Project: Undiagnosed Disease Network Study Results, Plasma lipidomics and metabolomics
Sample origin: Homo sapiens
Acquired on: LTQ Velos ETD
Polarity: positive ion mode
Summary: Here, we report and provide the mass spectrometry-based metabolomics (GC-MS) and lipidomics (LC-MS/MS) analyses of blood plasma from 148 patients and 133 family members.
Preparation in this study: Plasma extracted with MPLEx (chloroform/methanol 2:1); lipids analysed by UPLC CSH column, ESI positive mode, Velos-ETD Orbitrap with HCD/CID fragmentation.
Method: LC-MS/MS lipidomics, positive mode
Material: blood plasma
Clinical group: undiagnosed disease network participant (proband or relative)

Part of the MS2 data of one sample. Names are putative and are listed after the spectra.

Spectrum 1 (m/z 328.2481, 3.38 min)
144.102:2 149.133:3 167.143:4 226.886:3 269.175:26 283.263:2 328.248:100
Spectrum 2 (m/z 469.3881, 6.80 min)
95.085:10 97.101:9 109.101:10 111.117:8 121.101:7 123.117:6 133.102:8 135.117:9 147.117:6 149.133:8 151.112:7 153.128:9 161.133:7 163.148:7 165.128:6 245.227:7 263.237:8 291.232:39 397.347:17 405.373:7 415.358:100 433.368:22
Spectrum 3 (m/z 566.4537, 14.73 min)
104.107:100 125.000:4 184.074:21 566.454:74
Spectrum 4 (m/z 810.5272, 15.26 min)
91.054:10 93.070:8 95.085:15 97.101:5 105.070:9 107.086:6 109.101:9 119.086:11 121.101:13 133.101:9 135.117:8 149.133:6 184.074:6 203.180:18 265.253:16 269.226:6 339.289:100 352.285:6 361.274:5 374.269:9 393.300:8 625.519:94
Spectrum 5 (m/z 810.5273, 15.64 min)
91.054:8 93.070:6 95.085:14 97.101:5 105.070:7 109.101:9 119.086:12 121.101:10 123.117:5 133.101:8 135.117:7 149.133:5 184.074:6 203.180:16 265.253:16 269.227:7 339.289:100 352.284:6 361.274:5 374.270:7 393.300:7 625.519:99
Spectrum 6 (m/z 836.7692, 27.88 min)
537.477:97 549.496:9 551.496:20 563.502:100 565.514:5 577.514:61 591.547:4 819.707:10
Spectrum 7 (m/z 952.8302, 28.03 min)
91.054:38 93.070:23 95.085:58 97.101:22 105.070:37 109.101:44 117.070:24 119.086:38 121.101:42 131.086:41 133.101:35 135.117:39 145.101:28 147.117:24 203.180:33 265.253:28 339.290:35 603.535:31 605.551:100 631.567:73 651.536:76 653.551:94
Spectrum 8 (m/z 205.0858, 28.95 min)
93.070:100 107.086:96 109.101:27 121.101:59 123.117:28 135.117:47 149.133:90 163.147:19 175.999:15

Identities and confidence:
1 (328.2481): Composition C18H34NO4+; not identified further. Estimated probability 1.00.
Fragment ions: 328.248 C18H34NO4+ (precursor); 269.175 C15H25O4+; 167.143 C11H19O+; 149.133 C11H17+; 144.102 C7H14NO2+
2 (469.3881): Ion C28H53O5+, likely [M+H]+ of C28H52O5; structure open.
Fragment ions: 433.368 C28H49O3+; 415.358 C28H47O2+; 405.373 C27H49O2+; 397.347 C28H45O+; 263.237 C18H31O+; 245.227 C18H29+; 165.128 C11H17O+; 163.148 C12H19+; 161.133 C12H17+; 153.128 C10H17O+; 151.112 C10H15O+; 149.133 C11H17+; 147.117 C11H15+; 135.117 C10H15+; 133.102 C10H13+; 123.117 C9H15+; 121.101 C9H13+; 111.117 C8H15+; 109.101 C8H13+; 97.101 C7H13+; 95.085 C7H11+
3 (566.4537): Composition C30H65NO6P+; not identified further. Class: Glycerophospholipids. Estimated probability 1.00.
Fragment ions: 566.454 C30H65NO6P+ (precursor); 184.074 C5H15NO4P+; 104.107 C5H14NO+
4 (810.5272): phosphatidylserine; PS 38:5; C44H76NO10P; [M+H]+.
Fragment ions: 393.300 C24H41O4+; 374.269 C23H36NO3+; 361.274 C23H37O3+; 352.285 C21H38NO3+; 339.289 C21H39O3+; 269.226 C20H29+; 265.253 C18H33O+; 203.180 C15H23+; 149.133 C11H17+; 135.117 C10H15+; 133.101 C10H13+; 121.101 C9H13+; 119.086 C9H11+; 109.101 C8H13+; 107.086 C8H11+; 105.070 C8H9+; 97.101 C7H13+; 95.085 C7H11+; 93.070 C7H9+; 91.054 C7H7+
5 (810.5273): [M+H]+ of PS 38:5, C44H76NO10P (rule-based lipid annotation).
Fragment ions: 393.300 C24H41O4+; 374.270 C23H36NO3+; 361.274 C23H37O3+; 352.284 C21H38NO3+; 339.289 C21H39O3+; 269.227 C20H29+; 265.253 C18H33O+; 203.180 C15H23+; 149.133 C11H17+; 135.117 C10H15+; 133.101 C10H13+; 123.117 C9H15+; 121.101 C9H13+; 119.086 C9H11+; 109.101 C8H13+; 105.070 C8H9+; 97.101 C7H13+; 95.085 C7H11+; 93.070 C7H9+; 91.054 C7H7+
6 (836.7692): Composition C52H102NO6+; not identified further.
Fragment ions: 563.502 C36H67O4+
7 (952.8302): Composition C61H110NO6+; not identified further.
Fragment ions: 653.551 C43H73O4+; 651.536 C43H71O4+; 631.567 C41H75O4+; 605.551 C39H73O4+; 603.535 C39H71O4+; 339.290 C21H39O3+; 265.253 C18H33O+; 203.180 C15H23+; 147.117 C11H15+; 145.101 C11H13+; 135.117 C10H15+; 133.101 C10H13+; 131.086 C10H11+; 121.101 C9H13+; 119.086 C9H11+; 117.070 C9H9+; 109.101 C8H13+; 105.070 C8H9+; 97.101 C7H13+; 95.085 C7H11+; 93.070 C7H9+; 91.054 C7H7+
8 (205.0858): Composition C12H13O3+; not identified further.
Fragment ions: 121.101 C9H13+; 107.086 C8H11+; 93.070 C7H9+
